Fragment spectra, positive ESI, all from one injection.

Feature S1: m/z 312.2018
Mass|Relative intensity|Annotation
87.0442|100|C4H7O2+
89.0598|25|C4H9O2+
98.0966|4|
99.0441|5|C5H7O2+
103.0754|3|
113.0598|3|
114.0914|3|
131.0704|14|C6H11O3+ loss of C7H19NO4
133.0860|17|C6H13O3+ loss of C7H17NO4
175.0967|23|
177.1124|3|
219.1221|3|
231.1020|4|
234.1123|3|
248.1296|3|
249.1107|3|
252.1225|3|
259.1335|4|
263.1493|4|C12H23O6+ loss of CH7NO
266.1396|3|
276.1251|3|
277.1081|7|
277.1440|4|
280.1189|3|
294.0984|7|
294.1348|8|
295.1200|8|
295.1557|3|
C13H30NO7+; most likely C13H26O7 as [M+NH4]+. No structure assigned. Class: Organooxygen compounds. Retention time: 239 s.
Structure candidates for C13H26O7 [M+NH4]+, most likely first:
  COCCOCCOCCOCCOCCOC(C)=O (0.18)
  2-methoxy-1,4,7,10,13,16-hexaoxacyclooctadecane, COC1COCCOCCOCCOCCOCCO1 (0.07)
  COCCOCCOCCOCCOCCOCC=O (0.03)
  something else (0.72)

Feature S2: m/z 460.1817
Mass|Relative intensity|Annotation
89.0598|47|C4H9O2+
99.0441|40|C5H7O2+
103.0390|88|C4H7O3+
111.0441|24|C6H7O2+
133.0860|26|C6H13O3+
245.1172|22|C15H17O3+
259.0969|23|
273.1126|29|
287.1278|22|C17H19O4+ loss of C3H11NO7
297.1121|23|C18H17O4+ loss of C2H13NO7
301.1074|35|C17H17O5+ loss of C3H13NO6
315.1227|37|C18H19O5+ loss of C2H11NO6
319.1181|38|C17H19O6+ loss of C3H11NO5
329.1021|28|C18H17O6+ loss of C2H13NO5
333.1335|38|C18H21O6+ loss of C2H9NO5
343.1179|42|C19H19O6+ loss of CH11NO5
347.1126|41|C18H19O7+ loss of C2H11NO4
361.1284|71|C19H21O7+ loss of CH9NO4
365.1235|40|C18H21O8+ loss of C2H9NO3
379.1005|24|
379.1391|75|C19H23O8+ loss of CH7NO3
389.1228|55|C20H21O8+ loss of H9NO3
389.1612|30|
393.1173|23|C19H21O9+ loss of CH9NO2
397.1535|36|
407.1338|100|C20H23O9+ loss of 2 H2O + NH3
425.1455|99|C20H25O10+ loss of H2O + NH3
443.1583|28|
C20H30NO11+; most likely C20H26O11 as [M+NH4]+. No structure assigned. Retention time: 241 s.

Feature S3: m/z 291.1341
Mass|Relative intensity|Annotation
81.0700|3|
93.0699|3|
95.0492|4|C6H7O+ loss of C9H12N2O3
109.0648|4|C7H9O+ loss of C8H10N2O3
124.0758|40|C7H10NO+ loss of C8H9NO3
133.1012|4|C10H13+ loss of C5H6N2O4
136.0756|4|C8H10NO+ loss of C7H9NO3
145.1012|3|
157.1010|3|C12H13+ loss of C3H6N2O4
159.1169|3|C12H15+ loss of C3H4N2O4
162.0911|3|
169.0861|3|
170.0894|5|
185.0965|3|C13H13O+ loss of C2H6N2O3
193.1222|3|
200.1072|7|C13H14NO+ loss of C2H5NO3
202.1230|4|C13H16NO+ loss of C2H3NO3
212.1069|4|C14H14NO+ loss of CH5NO3
228.1020|8|C14H14NO2+ loss of CH5NO2
230.1196|6|
245.1289|84|C14H17N2O2+ loss of CH2O2
246.1126|11|C14H16NO3+ loss of CH3NO
247.1446|5|C14H19N2O2+ loss of CO2
259.1077|3|
273.1239|34|C15H17N2O3+ loss of H2O
273.1563|4|
274.1076|18|C15H16NO4+ loss of NH3
291.1346|100|C15H19N2O4+ precursor
Composition C15H19N2O4+; not identified further. Retention time: 241 s.

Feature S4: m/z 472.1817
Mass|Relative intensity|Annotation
257.1178|21|C16H17O3+
269.1185|22|
271.0978|19|
283.1341|20|C18H19O3+ loss of C3H11NO8
285.1134|27|
287.1290|21|C17H19O4+ loss of C4H11NO7
299.1289|23|C18H19O4+ loss of C3H11NO7
313.1083|25|C18H17O5+ loss of C3H13NO6
327.1242|34|
329.1398|20|
331.1191|31|
341.1035|21|
345.1350|38|
349.1299|19|
355.1184|30|C20H19O6+ loss of CH11NO5
355.1563|26|
359.1137|27|C19H19O7+ loss of C2H11NO4
373.1295|65|C20H21O7+ loss of CH9NO4
373.1675|29|
377.1247|31|
391.1406|71|
401.1235|36|C21H21O8+ loss of H9NO3
401.1626|31|
409.1528|39|
419.1347|74|C21H23O9+ loss of 2 H2O + NH3
419.1765|29|
437.1440|100|C21H25O10+ loss of H2O + NH3
455.1556|30|C21H27O11+ loss of NH3
C21H30NO11+; most likely C21H26O11 as [M+NH4]+. No structure assigned. Retention time: 246 s.

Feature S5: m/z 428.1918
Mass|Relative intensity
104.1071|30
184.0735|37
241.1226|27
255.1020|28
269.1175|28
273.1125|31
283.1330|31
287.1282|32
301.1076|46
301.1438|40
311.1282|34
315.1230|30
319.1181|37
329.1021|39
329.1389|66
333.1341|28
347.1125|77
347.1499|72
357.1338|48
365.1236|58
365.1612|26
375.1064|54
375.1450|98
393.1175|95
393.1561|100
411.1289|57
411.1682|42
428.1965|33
No annotation. Retention time: 246 s.

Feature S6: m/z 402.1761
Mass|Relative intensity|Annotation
89.0598|52|C4H9O2+
133.0860|35|C6H13O3+
215.1068|24|C14H15O2+ loss of C4H13NO7
229.1223|20|C15H17O2+ loss of C3H11NO7
243.1020|27|C15H15O3+ loss of C3H13NO6
247.0968|22|
257.1174|31|C16H17O3+ loss of C2H11NO6
261.1126|28|C15H17O4+ loss of C3H11NO5
275.0919|25|C15H15O5+ loss of C3H13NO4
275.1279|30|C16H19O4+ loss of C2H9NO5
285.1124|24|C17H17O4+ loss of CH11NO5
289.1074|26|C16H17O5+ loss of C2H11NO4
293.1024|19|C15H17O6+ loss of C3H11NO3
303.0866|20|C16H15O6+ loss of C2H13NO3
303.1230|59|C17H19O5+ loss of CH9NO4
307.1181|32|C16H19O6+ loss of C2H9NO3
321.0969|33|C16H17O7+ loss of C2H11NO2
321.1337|67|C17H21O6+ loss of CH7NO3
331.1178|42|C18H19O6+ loss of H9NO3
331.1548|21|
339.1075|28|C16H19O8+ loss of C2H9NO
339.1442|34|C17H23O7+ loss of CH5NO2
349.0913|26|
349.1284|88|C18H21O7+ loss of 2 H2O + NH3
349.1655|26|
367.1015|41|
367.1393|100|C18H23O8+ loss of H2O + NH3
385.1498|32|C18H25O9+ loss of NH3
C18H28NO9+; most likely C18H24O9 as [M+NH4]+. No structure assigned. Retention time: 247 s.

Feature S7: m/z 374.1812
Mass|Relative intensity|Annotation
187.1119|22|C13H15O+ loss of C4H13NO7
203.1067|23|C13H15O2+ loss of C4H13NO6
205.0862|26|C12H13O3+ loss of C5H15NO5
215.1067|26|C14H15O2+ loss of C3H13NO6
219.1016|30|
229.1227|24|C15H17O2+ loss of C2H11NO6
233.0813|26|
233.1172|29|C14H17O3+ loss of C3H11NO5
247.0966|36|C14H15O4+ loss of C3H13NO4
247.1330|27|C15H19O3+ loss of C2H9NO5
251.0912|24|
261.1124|29|C15H17O4+ loss of C2H11NO4
265.1073|35|C14H17O5+ loss of C3H11NO3
275.0918|31|C15H15O5+ loss of C2H13NO3
275.1278|58|C16H19O4+ loss of CH9NO4
279.0865|31|C14H15O6+ loss of C3H13NO2
279.1227|31|C15H19O5+ loss of C2H9NO3
293.1022|70|C15H17O6+ loss of C2H11NO2
293.1384|65|C16H21O5+ loss of CH7NO3
303.1229|49|C17H19O5+ loss of H9NO3
311.1125|68|C15H19O7+ loss of C2H9NO
311.1487|25|C16H23O6+ loss of CH5NO2
321.0967|57|
321.1336|95|C17H21O6+ loss of 2 H2O + NH3
339.1071|96|
339.1442|100|C17H23O7+ loss of H2O + NH3
357.1178|42|
357.1546|29|C17H25O8+ loss of NH3
C17H28NO8+; most likely C17H24O8 as [M+NH4]+. No structure assigned. Retention time: 252 s.

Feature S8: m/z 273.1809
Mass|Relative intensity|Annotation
83.0494|3|
96.0808|56|C6H10N+ loss of C7H15NO4
97.0648|5|C6H9O+ loss of C7H16N2O3
100.0757|13|C5H10NO+ loss of C8H15NO3
107.0856|3|
109.0649|3|
111.0441|11|C6H7O2+ loss of C7H18N2O2
114.0914|100|C6H12NO+ loss of C7H13NO3
123.0804|3|
128.0707|18|C6H10NO2+ loss of C7H15NO2
129.0910|42|C7H13O2+ loss of C6H12N2O2
135.0804|3|
146.1176|15|C7H16NO2+ loss of C6H9NO2
149.0962|3|
177.0912|4|
178.1227|14|C11H16NO+ loss of C2H9NO3
180.1384|8|C11H18NO+ loss of C2H7NO3
181.0863|4|
195.1015|3|
206.1177|49|C12H16NO2+ loss of CH9NO2
223.1162|3|
224.1283|79|C12H18NO3+ loss of CH7NO
228.1596|39|C12H22NO3+ loss of CH3NO
237.1121|3|
241.1270|3|
242.1386|3|
256.1545|86|C13H22NO4+ loss of NH3
273.1800|8|C13H25N2O4+ precursor
C13H25N2O4+; most likely C13H24N2O4 as [M+H]+. No structure assigned. Class: Fatty Acyls. Retention time: 254 s.
Structure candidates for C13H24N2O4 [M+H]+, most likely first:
  COC(=O)CCCCCNC(=O)CCCCC(N)=O (in silico) (0.19)
  something else (0.81)

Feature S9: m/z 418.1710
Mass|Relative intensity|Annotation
111.0441|27|C6H7O2+
129.0547|24|C6H9O3+
201.1121|30|C10H17O4+
217.0863|23|C13H13O3+
219.1014|24|C13H15O3+ loss of C5H13NO7
231.1020|35|
245.1176|28|C15H17O3+ loss of C3H11NO7
249.1119|23|C14H17O4+ loss of C4H11NO6
259.0968|32|C15H15O4+ loss of C3H13NO6
273.1124|35|C16H17O4+ loss of C2H11NO6
277.1074|39|C15H17O5+ loss of C3H11NO5
287.0916|24|C16H15O5+ loss of C2H13NO5
291.1228|39|C16H19O5+ loss of C2H9NO5
301.1073|30|C17H17O5+ loss of CH11NO5
305.1021|46|C16H17O6+ loss of C2H11NO4
319.1178|65|C17H19O6+ loss of CH9NO4
319.1542|27|
323.1128|43|C16H19O7+ loss of C2H9NO3
337.1283|95|C17H21O7+ loss of CH7NO3
347.1123|43|C18H19O7+ loss of H9NO3
347.1496|36|
351.1073|29|C17H19O8+ loss of CH9NO2
355.1390|45|C17H23O8+ loss of CH5NO2
365.1232|96|C18H21O8+ loss of 2 H2O + NH3
365.1609|46|
383.1338|100|C18H23O9+ loss of H2O + NH3
383.1715|26|
401.1402|25|
C18H28NO10+; most likely C18H24O10 as [M+NH4]+. No structure assigned. Retention time: 255 s.

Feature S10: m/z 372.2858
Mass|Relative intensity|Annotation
89.0598|12|
96.0808|6|C6H10N+
114.0914|37|C6H12NO+
129.0910|6|C7H13O2+
133.0859|9|
146.1176|14|C7H16NO2+
209.1648|5|C12H21N2O+ loss of C7H17NO3
227.1755|11|C12H23N2O2+ loss of C7H15NO2
231.1016|2|
241.1910|2|C13H25N2O2+ loss of C6H13NO2
242.1751|42|C13H24NO3+ loss of C6H14N2O
245.1175|3|
259.2018|28|C13H27N2O3+ loss of C6H11NO
273.1124|4|
277.1075|2|
291.1230|6|
301.1072|2|
301.1437|2|
309.1336|4|
319.1179|6|
319.1545|3|
337.1285|10|
337.1651|3|
340.2592|2|C18H34N3O3+ loss of CH4O
354.2749|5|C19H36N3O3+ loss of H2O
355.1393|5|
355.2614|14|
372.2858|100|C19H38N3O4+ precursor
C19H38N3O4+; most likely C19H37N3O4 as [M+H]+. No structure assigned. Retention time: 256 s.
Structure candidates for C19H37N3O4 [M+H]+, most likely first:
  COC(=O)CCCCCNC(=O)CCCCCNC(=O)CCCCCN (in silico) (0.16)
  something else (0.84)

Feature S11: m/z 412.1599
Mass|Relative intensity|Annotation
111.0441|21|C6H7O2+
155.0703|24|C8H11O3+
227.1069|21|C15H15O2+ loss of C4H11NO7
241.1229|21|C16H17O2+ loss of C3H9NO7
257.1174|20|C16H17O3+ loss of C3H9NO6
269.1171|19|C17H17O3+ loss of C2H9NO6
271.1330|23|C17H19O3+ loss of C2H7NO6
285.1125|33|C17H17O4+ loss of C2H9NO5
285.1484|23|C18H21O3+ loss of CH5NO6
287.1281|22|C17H19O4+ loss of C2H7NO5
299.1280|19|C18H19O4+ loss of CH7NO5
303.1231|31|C17H19O5+ loss of C2H7NO4
313.1069|38|C18H17O5+ loss of CH9NO4
313.1436|46|
317.1026|19|C17H17O6+ loss of C2H9NO3
317.1385|19|C18H21O5+ loss of CH5NO4
331.1178|69|C18H19O6+ loss of CH7NO3
331.1548|47|
341.1386|32|
349.1287|60|C18H21O7+ loss of CH5NO2
349.1658|20|
359.1123|58|C19H19O7+ loss of 2 H2O + NH3
359.1498|72|
377.1234|100|C19H21O8+ loss of H2O + NH3
377.1604|84|
394.1471|26|
395.1344|80|C19H23O9+ loss of NH3
395.1737|42|
C19H26NO9+; most likely C19H22O9 as [M+NH4]+. No structure assigned. Retention time: 258 s.

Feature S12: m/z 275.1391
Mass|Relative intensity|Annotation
93.0699|5|C7H9+ loss of C8H10N2O3
94.0652|7|C6H8N+ loss of C9H11NO3
97.0649|5|C6H9O+ loss of C9H10N2O2
105.0699|5|C8H9+ loss of C7H10N2O3
119.0856|6|C9H11+ loss of C6H8N2O3
121.0649|5|C8H9O+ loss of C7H10N2O2
122.0601|43|C7H8NO+ loss of C8H11NO2
129.0911|7|C7H13O2+ loss of C8H6N2O
133.1013|11|C10H13+ loss of C5H6N2O3
136.0758|12|C8H10NO+ loss of C7H9NO2
137.0598|5|C8H9O2+ loss of C7H10N2O
145.1012|7|C11H13+ loss of C4H6N2O3
147.1169|6|C11H15+ loss of C4H4N2O3
151.0757|5|C9H11O2+ loss of C6H8N2O
159.1170|19|C12H15+ loss of C3H4N2O3
161.0962|19|C11H13O+ loss of C4H6N2O2
165.0913|5|C10H13O2+ loss of C5H6N2O
169.1226|5|
187.1120|14|C13H15O+ loss of C2H4N2O2
188.1071|24|C12H14NO+ loss of C3H5NO2
190.1227|13|C12H16NO+ loss of C3H3NO2
202.1229|14|C13H16NO+ loss of C2H3NO2
204.1385|33|C13H18NO+ loss of C2HNO2
230.1178|77|C14H16NO2+ loss of CH3NO
232.1334|20|C14H18NO2+ loss of HNCO
257.1266|5|
258.1123|7|C15H16NO3+ loss of NH3
275.1391|100|C15H19N2O3+ precursor
Composition C15H19N2O3+; not identified further. Retention time: 260 s.

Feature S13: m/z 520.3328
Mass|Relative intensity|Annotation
87.0443|9|C4H7O2+
89.0599|100|C4H9O2+ (*CCOCCO)
131.0704|4|C6H11O3+
133.0860|73|C6H13O3+ (*CCOCCOCCO)
175.0968|2|C8H15O4+
177.1123|19|C8H17O4+ (*CCOCCOCCOCCO)
221.1384|3|C10H21O5+ (*CCOCCOCCOCCOCCO)
503.3068|10|C22H47O12+ loss of NH3
undecaethylene glycol, C22H46O12, [M+NH4]+, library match (level 2). SMILES OCCOCCOCCOCCOCCOCCOCCOCCOCCOCCOCCO. Belongs to Organooxygen compounds. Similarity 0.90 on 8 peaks. Retention time: 260 s.

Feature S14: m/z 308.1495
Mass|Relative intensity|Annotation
167.0704|2|
188.1065|2|
202.1225|3|
230.1178|28|C14H16NO2+ loss of C2H6O3
246.1126|3|
248.1283|3|
258.1126|7|C15H16NO3+ loss of CH6O2
262.1092|2|
262.1442|11|C15H20NO3+ loss of CH2O2
276.1230|17|C15H18NO4+ loss of CH4O
290.1389|100|C16H20NO4+ loss of H2O
291.1347|3|
308.1497|83|C16H22NO5+ precursor
C16H22NO5+; most likely C16H21NO5 as [M+H]+. No structure assigned. Retention time: 261 s.

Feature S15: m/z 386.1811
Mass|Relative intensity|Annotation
87.0442|100|C4H7O2+
89.0598|24|C4H9O2+
114.0914|60|
127.0754|51|C7H11O2+
133.0860|19|C6H13O3+
217.1223|15|C14H17O2+ loss of C4H11NO6
227.1071|13|C15H15O2+ loss of C3H13NO6
231.1020|14|
241.1224|15|C16H17O2+ loss of C2H11NO6
245.1177|19|C15H17O3+ loss of C3H11NO5
259.0970|16|C15H15O4+ loss of C3H13NO4
259.1334|23|C16H19O3+ loss of C2H9NO5
269.1178|13|C17H17O3+ loss of CH11NO5
273.1127|17|C16H17O4+ loss of C2H11NO4
277.1078|15|C15H17O5+ loss of C3H11NO3
287.1283|38|C17H19O4+ loss of CH9NO4
291.1234|19|C16H19O5+ loss of C2H9NO3
305.1026|26|C16H17O6+ loss of C2H11NO2
305.1391|47|C17H21O5+ loss of CH7NO3
315.1233|26|C18H19O5+ loss of H9NO3
323.1131|27|C16H19O7+ loss of C2H9NO
323.1497|25|C17H23O6+ loss of CH5NO2
333.0969|19|
333.1339|60|C18H21O6+ loss of 2 H2O + NH3
351.1074|44|
351.1448|78|C18H23O7+ loss of H2O + NH3
369.1179|23|
369.1555|39|C18H25O8+ loss of NH3
Composition C18H28NO8+; not identified further. Retention time: 262 s.

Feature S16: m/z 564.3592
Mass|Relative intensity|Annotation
87.0442|11|C4H7O2+
89.0598|100|C4H9O2+ (*CCOCCO)
131.0704|4|C6H11O3+
133.0860|71|C6H13O3+ (*CCOCCOCCO)
175.0969|2|C8H15O4+
177.1122|20|C8H17O4+ (*CCOCCOCCOCCO)
221.1384|3|C10H21O5+ (*CCOCCOCCOCCOCCO)
547.3356|6|
[M+NH4]+ of dodecaethylene glycol (C24H50O13); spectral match. O(CCOCCOCCOCCOCCO)CCOCCOCCOCCOCCOCCOCCO. (Organooxygen compounds). Retention time: 265 s.

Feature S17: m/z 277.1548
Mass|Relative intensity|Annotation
109.0648|3|
119.0856|3|
121.0649|4|
133.1012|3|
135.0805|3|
145.1012|2|
147.0807|2|
147.1169|8|C11H15+ loss of C4H6N2O3
148.0757|4|
159.1171|2|
161.0961|4|C11H13O+ loss of C4H8N2O2
161.1326|7|C12H17+ loss of C3H4N2O3
162.0912|3|
162.1278|3|
163.1117|2|
171.1170|2|
176.1434|5|C12H18N+ loss of C3H3NO3
187.1118|3|
189.1276|6|C13H17O+ loss of C2H4N2O2
190.1227|23|C12H16NO+ loss of C3H5NO2
204.1385|20|C13H18NO+ loss of C2H3NO2
232.1334|100|C14H18NO2+ loss of CH3NO
259.1410|2|
277.1549|100|C15H21N2O3+ precursor
C15H21N2O3+; most likely C15H20N2O3 as [M+H]+. No structure assigned. Retention time: 266 s.

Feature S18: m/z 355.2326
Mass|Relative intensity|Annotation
81.0701|26|C6H9+
87.0442|22|C4H7O2+
89.0598|100|C4H9O2+
99.0805|64|C6H11O+
107.0703|8|C4H11O3+
109.0650|7|C7H9O+
133.0860|73|C6H13O3+
143.1067|20|C8H15O2+
151.0966|10|C6H15O4+
173.0961|8|C12H13O+ loss of C4H22O7
187.1120|7|C13H15O+ loss of C3H20O7
187.1329|13|C10H19O3+ loss of C6H16O5
189.0910|9|C12H13O2+ loss of C4H22O6
203.1066|9|
231.1020|11|
245.1173|9|
259.0973|8|
273.1125|11|
277.1082|7|
291.1236|13|
319.1185|11|
319.1544|9|
320.1162|14|
320.1548|8|
337.1312|15|
338.1274|12|
338.1639|10|
355.2325|21|C16H35O8+ precursor
C16H35O8+; most likely C16H34O8 as [M+H]+. No structure assigned. Retention time: 269 s.

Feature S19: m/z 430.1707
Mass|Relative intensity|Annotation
89.0598|27|C4H9O2+
103.0390|53|C4H7O3+
117.0547|100|C5H9O3+
127.0754|67|C7H11O2+
133.0860|19|C6H13O3+
157.0860|11|C8H13O3+
243.1012|13|
257.1169|12|C16H17O3+ loss of C3H11NO7
285.1116|13|C17H17O4+ loss of C2H11NO6
289.1067|16|C16H17O5+ loss of C3H11NO5
303.1222|20|C17H19O5+ loss of C2H9NO5
313.1428|12|
317.1012|16|
317.1378|13|C18H21O5+ loss of CH7NO5
321.1327|13|C17H21O6+ loss of C2H7NO4
331.1167|23|
331.1536|19|
335.1116|18|
349.1272|39|
349.1648|15|
359.1109|14|
359.1487|18|
367.1378|22|
377.1213|36|
377.1598|26|
395.1323|49|
395.1710|17|
413.1413|17|
C19H28NO10+; most likely C19H24O10 as [M+NH4]+. No structure assigned. Retention time: 270 s.

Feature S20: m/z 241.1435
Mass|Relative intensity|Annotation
81.0701|5|C6H9+ loss of C7H12O4
85.0286|17|C4H5O2+ loss of C9H16O2
93.0699|5|C7H9+ loss of C6H12O4
95.0856|4|C7H11+ loss of C6H10O4
99.0441|5|C5H7O2+ loss of C8H14O2
101.0234|86|C4H5O3+ loss of C9H16O
107.0856|14|C8H11+ loss of C5H10O4
109.0649|12|C7H9O+ loss of C6H12O3
121.0649|11|C8H9O+ loss of C5H12O3
121.1012|14|C9H13+ loss of C4H8O4
123.0805|7|C8H11O+ loss of C5H10O3
123.1169|35|C9H15+ loss of C4H6O4
125.0961|9|C8H13O+ loss of C5H8O3
135.0805|5|C9H11O+ loss of C4H10O3
139.0755|4|C8H11O2+ loss of C5H10O2
139.1118|8|C9H15O+ loss of C4H6O3
149.0599|5|
149.0963|5|C10H13O+ loss of C3H8O3
163.0755|4|C10H11O2+ loss of C3H10O2
165.0912|20|C10H13O2+ loss of C3H8O2
167.0704|8|C9H11O3+ loss of C4H10O
167.1066|4|C10H15O2+ loss of C3H6O2
181.0862|5|C10H13O3+ loss of C3H8O
195.1014|4|C11H15O3+ loss of C2H6O
205.1225|7|C13H17O2+ loss of 2 H2O
223.0969|4|
223.1330|100|C13H19O3+ loss of H2O
241.1435|44|C13H21O4+ precursor
C13H21O4+; most likely C13H20O4 as [M+H]+. No structure assigned. Retention time: 270 s.

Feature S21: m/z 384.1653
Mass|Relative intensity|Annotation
213.1272|12|C15H17O+ loss of C3H9NO7
215.1071|19|C14H15O2+ loss of C4H11NO6
229.1225|16|C15H17O2+ loss of C3H9NO6
241.1225|13|C16H17O2+ loss of C2H9NO6
243.1019|17|C15H15O3+ loss of C3H11NO5
243.1384|12|C16H19O2+ loss of C2H7NO6
257.1174|24|C16H17O3+ loss of C2H9NO5
259.1332|16|C16H19O3+ loss of C2H7NO5
261.1125|14|C15H17O4+ loss of C3H9NO4
271.0969|12|C16H15O4+ loss of C2H11NO4
275.1281|23|C16H19O4+ loss of C2H7NO4
285.1125|27|C17H17O4+ loss of CH9NO4
285.1488|22|
289.1077|17|C16H17O5+ loss of C2H9NO3
303.1230|60|C17H19O5+ loss of CH7NO3
303.1594|23|
307.1186|13|C16H19O6+ loss of C2H7NO2
313.1072|14|C18H17O5+ loss of H9NO3
313.1437|16|
321.1337|49|C17H21O6+ loss of CH5NO2
331.1177|51|C18H19O6+ loss of 2 H2O + NH3
331.1547|38|
349.1285|100|C18H21O7+ loss of H2O + NH3
349.1655|41|
366.1562|16|C18H24NO7+ loss of H2O
367.1394|74|C18H23O8+ loss of NH3
367.1768|20|
384.1667|24|C18H26NO8+ precursor
Composition C18H26NO8+; not identified further. Retention time: 271 s.

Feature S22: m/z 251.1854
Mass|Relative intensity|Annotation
81.0701|4|
93.0699|3|
99.0805|6|C6H11O+ loss of C6H16O4
105.0700|4|
109.0649|4|C7H9O+ loss of C5H18O4
117.0911|100|C6H13O2+ loss of C6H14O3
119.0856|4|C9H11+ loss of C3H16O5
121.1012|3|
131.0856|4|C10H11+ loss of C2H16O5
133.1012|4|
135.0806|3|
135.1017|4|C6H15O3+ loss of C6H12O2
145.1013|5|
149.0964|3|
159.0807|4|
159.1168|3|
163.0754|4|
163.1119|3|
173.0964|4|
175.1330|15|C9H19O3+ loss of C3H8O2
177.0911|5|
187.1118|4|
191.0689|3|
191.1063|5|
205.0857|4|
205.1216|5|
233.1186|5|
251.1839|22|C12H27O5+ precursor
C12H27O5+; most likely C12H26O5 as [M+H]+. No structure assigned. Class: Organooxygen compounds. Retention time: 273 s.

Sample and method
Source given for the study: environmental samples
Mass spectrometer: Q Exactive
Study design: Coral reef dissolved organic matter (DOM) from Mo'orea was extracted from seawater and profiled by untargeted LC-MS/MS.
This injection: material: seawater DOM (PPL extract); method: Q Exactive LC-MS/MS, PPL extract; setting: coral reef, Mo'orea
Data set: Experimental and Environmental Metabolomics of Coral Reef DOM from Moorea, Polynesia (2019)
